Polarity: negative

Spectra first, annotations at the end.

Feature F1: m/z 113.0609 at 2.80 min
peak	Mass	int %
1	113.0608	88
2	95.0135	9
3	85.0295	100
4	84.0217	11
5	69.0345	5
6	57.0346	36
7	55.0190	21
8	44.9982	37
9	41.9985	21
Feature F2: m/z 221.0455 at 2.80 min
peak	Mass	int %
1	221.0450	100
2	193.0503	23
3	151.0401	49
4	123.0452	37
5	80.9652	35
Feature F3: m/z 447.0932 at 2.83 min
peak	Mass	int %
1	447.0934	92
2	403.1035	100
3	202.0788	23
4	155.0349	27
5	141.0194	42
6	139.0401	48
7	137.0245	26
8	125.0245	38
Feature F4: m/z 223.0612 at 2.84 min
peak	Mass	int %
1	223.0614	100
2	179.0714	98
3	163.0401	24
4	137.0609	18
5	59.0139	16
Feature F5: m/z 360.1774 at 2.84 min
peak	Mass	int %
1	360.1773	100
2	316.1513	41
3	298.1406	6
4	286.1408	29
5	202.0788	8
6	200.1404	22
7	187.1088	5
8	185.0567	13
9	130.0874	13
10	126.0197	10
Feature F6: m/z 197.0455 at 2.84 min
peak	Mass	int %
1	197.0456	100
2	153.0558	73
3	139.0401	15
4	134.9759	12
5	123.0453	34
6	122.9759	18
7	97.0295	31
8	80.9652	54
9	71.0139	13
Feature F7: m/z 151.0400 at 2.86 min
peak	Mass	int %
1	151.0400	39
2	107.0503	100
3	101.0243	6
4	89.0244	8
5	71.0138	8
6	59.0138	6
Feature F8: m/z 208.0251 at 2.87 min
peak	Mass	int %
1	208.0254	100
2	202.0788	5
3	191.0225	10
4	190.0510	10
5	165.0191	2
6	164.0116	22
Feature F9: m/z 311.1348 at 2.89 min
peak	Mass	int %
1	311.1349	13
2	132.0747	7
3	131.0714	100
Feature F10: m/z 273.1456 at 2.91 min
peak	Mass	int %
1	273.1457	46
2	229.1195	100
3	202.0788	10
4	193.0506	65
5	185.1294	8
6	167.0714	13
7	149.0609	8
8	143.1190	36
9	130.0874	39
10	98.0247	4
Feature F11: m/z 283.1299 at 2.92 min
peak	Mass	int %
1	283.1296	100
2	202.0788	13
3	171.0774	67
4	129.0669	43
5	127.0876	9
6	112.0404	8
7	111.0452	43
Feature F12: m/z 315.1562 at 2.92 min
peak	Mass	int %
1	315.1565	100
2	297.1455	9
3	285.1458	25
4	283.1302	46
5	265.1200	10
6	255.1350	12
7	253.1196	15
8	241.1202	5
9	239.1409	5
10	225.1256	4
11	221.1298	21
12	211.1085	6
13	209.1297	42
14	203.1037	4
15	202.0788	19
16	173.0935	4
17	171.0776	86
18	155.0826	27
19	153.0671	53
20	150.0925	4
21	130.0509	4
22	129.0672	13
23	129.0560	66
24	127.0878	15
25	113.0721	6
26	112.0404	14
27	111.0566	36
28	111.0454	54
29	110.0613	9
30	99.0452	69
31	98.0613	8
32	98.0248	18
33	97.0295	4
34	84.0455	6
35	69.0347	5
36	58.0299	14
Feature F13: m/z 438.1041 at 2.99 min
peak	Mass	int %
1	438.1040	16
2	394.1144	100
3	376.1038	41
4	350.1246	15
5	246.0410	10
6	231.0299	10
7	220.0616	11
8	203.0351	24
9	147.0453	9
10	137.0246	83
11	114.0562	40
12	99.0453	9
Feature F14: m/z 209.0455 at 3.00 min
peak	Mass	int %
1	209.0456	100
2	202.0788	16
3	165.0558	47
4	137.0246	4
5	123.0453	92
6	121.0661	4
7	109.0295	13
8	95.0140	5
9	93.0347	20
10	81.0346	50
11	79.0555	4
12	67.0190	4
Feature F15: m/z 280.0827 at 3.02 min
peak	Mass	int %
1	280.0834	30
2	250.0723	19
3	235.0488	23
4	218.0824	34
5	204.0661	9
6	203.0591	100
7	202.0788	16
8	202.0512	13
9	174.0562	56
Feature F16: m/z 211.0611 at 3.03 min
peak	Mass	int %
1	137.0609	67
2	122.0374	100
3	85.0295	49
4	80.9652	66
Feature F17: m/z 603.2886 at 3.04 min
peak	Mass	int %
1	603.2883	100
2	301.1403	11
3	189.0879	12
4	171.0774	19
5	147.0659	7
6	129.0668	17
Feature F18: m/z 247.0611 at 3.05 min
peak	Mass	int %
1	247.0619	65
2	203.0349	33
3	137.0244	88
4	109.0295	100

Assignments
F1 (113.0609): Fragment formulas: 85.0295 C4H5O2-, 57.0346 C3H5O-, 55.0190 C3H3O-, 44.9982 CHO2-. Ion formula C6H9O2-; adduct and structure open.
F2 (221.0455): Fragments: 193.0503 C10H9O4-, 151.0401 C8H7O3-, 123.0452 C7H7O2-. Ion formula C11H9O5-; adduct and structure open.
F3 (447.0932): Ion formula probably C21H19O11-.
F4 (223.0612): Ion formula C11H11O5-; adduct and structure open.
F5 (360.1774): Ion formula C15H26N3O7-; adduct and structure open.
F6 (197.0455): Fragments: 153.0558 C8H9O3-, 139.0401 C7H7O3-, 123.0453 C7H7O2-, 97.0295 C5H5O2-. Ion formula C9H9O5-; adduct and structure open.
F7 (151.0400): Ion formula C8H7O3-; adduct and structure open.
F8 (208.0251): Ion formula C9H6NO5-; adduct and structure open.
F9 (311.1348): Ion formula C12H23O9-; adduct and structure open.
F10 (273.1456): C12H21N2O5-; most likely C12H22N2O5 as [M-H]-. No structure assigned. Class: Carboxylic acids and derivatives.
Structure candidates for C12H22N2O5 [M-H]-, most likely first: CCC(C)C(NC(=O)C(NC(C)=O)C(C)O)C(=O)O (in silico) 7%; CC(=O)NC(C(=O)NC(CC(C)C)C(=O)O)C(C)O (in silico) 3%; none of these 90%
F11 (283.1299): Ion formula C13H19N2O5-; adduct and structure open.
F12 (315.1562): Ion formula C14H23N2O6-; adduct and structure open.
F13 (438.1041): C19H20NO11- fits the precursor and fragments; [M-H]- of C19H21NO11. Structure not assigned.
F14 (209.0455): Ion formula C10H9O5-; adduct and structure open.
F15 (280.0827): Fragment formulas: 250.0723 C12H12NO5-, 218.0824 C12H12NO3-, 204.0661 C11H10NO3-, 202.0512 C11H8NO3-, 174.0562 C10H8NO2-. C13H14NO6-; most likely C13H15NO6 as [M-H]-. No structure assigned.
Structure candidates for C13H15NO6 [M-H]-, most likely first: COc1cc(C=CC(=O)NC(CO)C(=O)O)ccc1O (in silico) 10%; COc1ccc(C=CC(=O)NC(CO)C(=O)O)cc1O (in silico) 3%; none of these 87%
F16 (211.0611): Ion formula C10H11O5-; adduct and structure open. Class: Benzene and substituted derivatives.
F17 (603.2886): Ion formula C26H43N4O12-; adduct and structure open. Another ion of the same compound would help confirm this.
F18 (247.0611): Assigned ions: 137.0244 C7H5O3-, 109.0295 C6H5O2-. Ion formula C13H11O5-; adduct and structure open.
